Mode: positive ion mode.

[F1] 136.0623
{"peak_mz": [119.0356, 136.0622, 92.0247, 94.0404, 120.0385, 109.0527, 65.0161, 110.0351, 118.9228], "rel": [999, 501, 170, 60, 53, 51, 38, 38, 36], "ion": ["C5H3N4+ (NH3 lost)", "C5H6N5+ (precursor)", "C4H2N3+ (CH4N2 lost)", "C4H4N3+ (CH2N2 lost)", "", "C4H5N4+ (HCN lost)", "", "", ""]}
Assignment: [M+H]+, C5H5N5, Nc1ncnc2[nH]cnc12, Adenine [level 2]. (Organoheterocyclic compounds / Imidazopyrimidines). Retention time: 0.3 min.

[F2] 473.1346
{"peak_mz": [156.0778, 473.1330, 353.0916, 311.0804, 108.0457, 318.0636, 218.0243, 124.0410, 286.0927, 156.0117, 157.0828, 254.1049, 122.0623, 319.0728, 245.1023, 354.0930, 97.0286, 246.0969, 252.0863, 116.0492, 154.0605, 157.0173], "rel": [999, 565, 519, 337, 329, 179, 168, 141, 140, 138, 133, 118, 113, 97, 93, 83, 65, 63, 63, 59, 57, 56], "ion": ["C6H10N3O2+", "C18H25N4O9S+ (precursor)", "", "", "C6H6NO+", "", "", "C6H6NO2+", "", "C6H6NO2S+", "", "", "C7H8NO+", "", "", "", "C5H5O2+", "", "", "C8H6N+", "C6H8N3O2+", ""]}
Assignment: Ion C18H25N4O9S+, likely [M+H]+ of C18H24N4O9S; structure open. Likely class: Benzene and substituted derivatives. Retention time: 3.3 min.
Candidates for C18H24N4O9S [M+H]+, with the chance of each: COc1cc(NS(=O)(=O)c2ccc(NC3OC(CO)C(O)C(O)C3O)cc2)nc(OC)n1 (in silico): 0.18; other: 0.82

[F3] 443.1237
{"peak_mz": [156.0776, 443.1227, 108.0458, 288.0539, 156.0112, 311.0807, 218.0243, 224.0911, 124.0396, 353.0927, 354.0914, 153.0434, 92.0504, 383.1026, 245.1033, 289.0588, 256.0822, 240.0889, 157.0801, 133.0523, 206.0821, 225.0986], "rel": [999, 752, 613, 391, 387, 254, 221, 190, 180, 165, 103, 100, 93, 88, 82, 82, 80, 79, 76, 62, 57, 54], "ion": ["C6H10N3O2+", "C17H23N4O8S+ (precursor)", "C6H6NO+", "", "", "", "", "", "C6H6NO2+", "", "", "", "C6H6N+", "C15H19N4O6S+ (C2H4O2 lost)", "", "", "", "C11H14NO5+", "", "", "C11H12NO3+", ""]}
Assignment: Ion C17H23N4O8S+, likely [M+H]+ of C17H22N4O8S; structure open. Likely class: Benzene and substituted derivatives. Retention time: 3.5 min.
Candidates for C17H22N4O8S [M+H]+, with the chance of each: COc1cc(NS(=O)(=O)c2ccc(NC3OCC(O)C(O)C3O)cc2)nc(OC)n1 (in silico): 0.17; other: 0.83

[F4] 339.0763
{"peak_mz": [154.0614, 156.0778, 155.0691, 339.0763, 184.0056, 273.0978, 201.0536, 136.0391, 148.0506, 120.0449, 126.0655, 157.0494, 198.0216, 125.0578, 127.0517, 93.0360, 258.0741, 150.0551, 140.0462, 218.0224, 156.0515, 170.0568], "rel": [999, 911, 884, 869, 554, 328, 327, 276, 275, 268, 239, 173, 157, 157, 124, 113, 102, 76, 70, 69, 63, 57], "ion": ["C6H8N3O2+ (C7H7NO3S lost)", "C6H10N3O2+ (C7H5NO3S lost)", "", "C13H15N4O5S+ (precursor)", "", "C13H13N4O3+ (H2O2S lost)", "", "", "C7H6N3O+ (C6H9NO4S lost)", "C7H6NO+", "C5H8N3O+", "", "", "C2H9N2O4+", "C5H7N2O2+", "", "", "", "C5H6N3O2+ (C8H9NO3S lost)", "", "", "C6H8N3O3+ (C7H7NO2S lost)"]}
Assignment: Ion C13H15N4O5S+, likely [M+H]+ of C13H14N4O5S; structure open. Likely class: Benzene and substituted derivatives. Retention time: 3.9 min.
Candidates for C13H14N4O5S [M+H]+, with the chance of each: COc1cc(NS(=O)(=O)c2ccc(NC=O)cc2)nc(OC)n1: 0.49; COc1cc(OC)nc(NS(=O)(=O)c2ccc(NC=O)cc2)n1 (in silico): 0.06; other: 0.45

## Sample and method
Species: Rhinoceros unicornis
Instrument: maXis
Study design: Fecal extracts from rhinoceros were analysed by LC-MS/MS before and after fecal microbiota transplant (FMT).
Method: maXis C18 UHPLC positive
Extract: methanol
Material: feces
Data set: SD Zoo - Rhino FMT - Maxis
